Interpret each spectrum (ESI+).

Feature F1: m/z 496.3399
60.0812:3, 86.0966:15 <C5H12N+>, 95.0858:3, 104.1070:90 <C5H14NO+>, 124.9999:7 <C2H6O4P+>, 128.0332:2, 184.0734:100 <C5H15NO4P+>, 188.2295:2, 324.2170:2, 478.3279:7 <C24H49NO6P+>, 496.3400:10 <C24H51NO7P+ (precursor)>
Assignment: [M+H]+ of LPC 16:0, C24H50NO7P (rule-based lipid annotation). It comes off at 6.3 min.

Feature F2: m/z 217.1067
55.0547:10 <C4H7+>, 83.0493:15 <C5H7O+>, 83.0856:4, 85.0650:4, 87.0442:3, 89.0232:3, 89.0598:10 <C4H9O2+>, 101.0598:12 <C5H9O2+>, 111.0441:57 <C6H7O2+>, 113.0599:2, 127.0754:5 <C7H11O2+>, 129.0547:18 <C6H9O3+>, 152.9643:2, 155.0703:100 <C8H11O3+>, 156.0738:3, 173.0810:58 <C8H13O4+>, 199.0967:7 <C10H15O4+>, 217.1070:49 <C10H17O5+ (precursor)>
Assignment: Ion formula C10H17O5+; adduct and structure open. It comes off at 6.4 min.

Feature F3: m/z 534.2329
105.0336:11 <C7H5O+>, 113.0599:4 <C6H9O2+>, 149.0599:100 <C9H9O2+>, 150.0629:3, 193.0861:15 <C11H13O3+>, 351.1445:2
Assignment: C27H36NO10+; most likely C27H32O10 as [M+NH4]+. No structure assigned. Likely class: Benzene and substituted derivatives. It comes off at 6.2 min.
Candidates for C27H32O10 [M+NH4]+, with the chance of each: O=C(CCCC(=O)OCCOCCOC(=O)c1ccccc1)OCCOCCOC(=O)c1ccccc1 (in silico): 0.20 | other: 0.80

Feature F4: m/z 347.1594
155.0678:18 <C6H12NaO3+>, 160.9612:2, 235.0342:32 <C6H13NaO6P+>, 291.0966:59 <C10H21NaO6P+>, 292.1003:2, 347.1595:100 <C14H29NaO6P+ (precursor)>
Assignment: C14H29NaO6P+; most likely C14H29O6P as [M+Na]+. No structure assigned. It comes off at 6.3 min.
Candidates for C14H29O6P [M+Na]+, with the chance of each: CCCCOC(=O)COP(=O)(OCCCC)OCCCC (in silico): 0.17 | other: 0.83

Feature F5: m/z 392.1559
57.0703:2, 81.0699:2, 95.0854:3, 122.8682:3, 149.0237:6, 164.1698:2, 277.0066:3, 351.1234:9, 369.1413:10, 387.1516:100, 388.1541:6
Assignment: Not annotated. It comes off at 6.2 min.

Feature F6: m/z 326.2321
67.0546:8 <C5H7+>, 71.0858:11 <C5H11+>, 81.0701:7 <C6H9+>, 83.0858:7 <C6H11+>, 89.0597:9, 93.0698:8 <C7H9+>, 95.0854:9 <C7H11+>, 109.1012:26 <C8H13+>, 137.0964:7 <C9H13O+>, 138.9788:17, 156.9898:28, 210.1484:25 <C12H20NO2+>, 213.0522:7, 228.1596:100 <C12H22NO3+>, 265.2532:10, 290.2117:8 <C18H28NO2+>, 308.2201:11, 326.2316:25 <C18H32NO4+ (precursor)>
Assignment: Ion formula C18H32NO4+; adduct and structure open. It comes off at 6.3 min.

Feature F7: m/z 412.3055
67.0546:14 <C5H7+>, 69.0701:7 <C5H9+>, 81.0701:18 <C6H9+>, 95.0855:28 <C7H11+>, 97.1011:7 <C7H13+>, 109.1012:27 <C8H13+>, 119.0853:7 <C9H11+>, 123.1166:8 <C9H15+>, 137.0962:20 <C9H13O+>, 154.1228:40 <C9H16NO+>, 172.1333:100 <C9H18NO2+>, 196.2059:16 <C13H26N+>, 222.1855:16 <C14H24NO+>, 240.1961:29 <C14H26NO2+>, 368.3164:16 <C22H42NO3+>, 371.1634:9, 376.2835:7 <C23H38NO3+>, 412.3058:85 <C23H42NO5+ (precursor)>
Assignment: Ion C23H42NO5+; neutral C23H41NO5, RDBE 4; structure open. It comes off at 6.4 min.

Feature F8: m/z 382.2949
67.0546:6 <C5H7+>, 71.0857:11 <C5H11+>, 86.0966:12 <C5H12N+>, 95.0855:7 <C7H11+>, 99.0804:8 <C6H11O+>, 100.1121:22 <C6H14N+>, 109.1011:4 <C8H13+>, 112.1120:29 <C7H14N+>, 126.1278:40 <C8H16N+>, 141.0909:4 <C8H13O2+>, 210.1857:15 <C13H24NO+>, 211.1694:4 <C13H23O2+>, 240.1953:4 <C14H26NO2+>, 266.2110:19 <C16H28NO2+>, 280.2263:10 <C17H30NO2+>, 284.2222:7 <C16H30NO3+>, 364.2848:9 <C22H38NO3+>, 382.2954:100 <C22H40NO4+ (precursor)>
Assignment: Ion formula C22H40NO4+; adduct and structure open. It comes off at 6.4 min.

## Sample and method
Instrument: Q Exactive
Sample: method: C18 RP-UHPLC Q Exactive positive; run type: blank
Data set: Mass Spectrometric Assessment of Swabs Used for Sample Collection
Keywords: Swab, metabolomics, GNPS, feces
Repository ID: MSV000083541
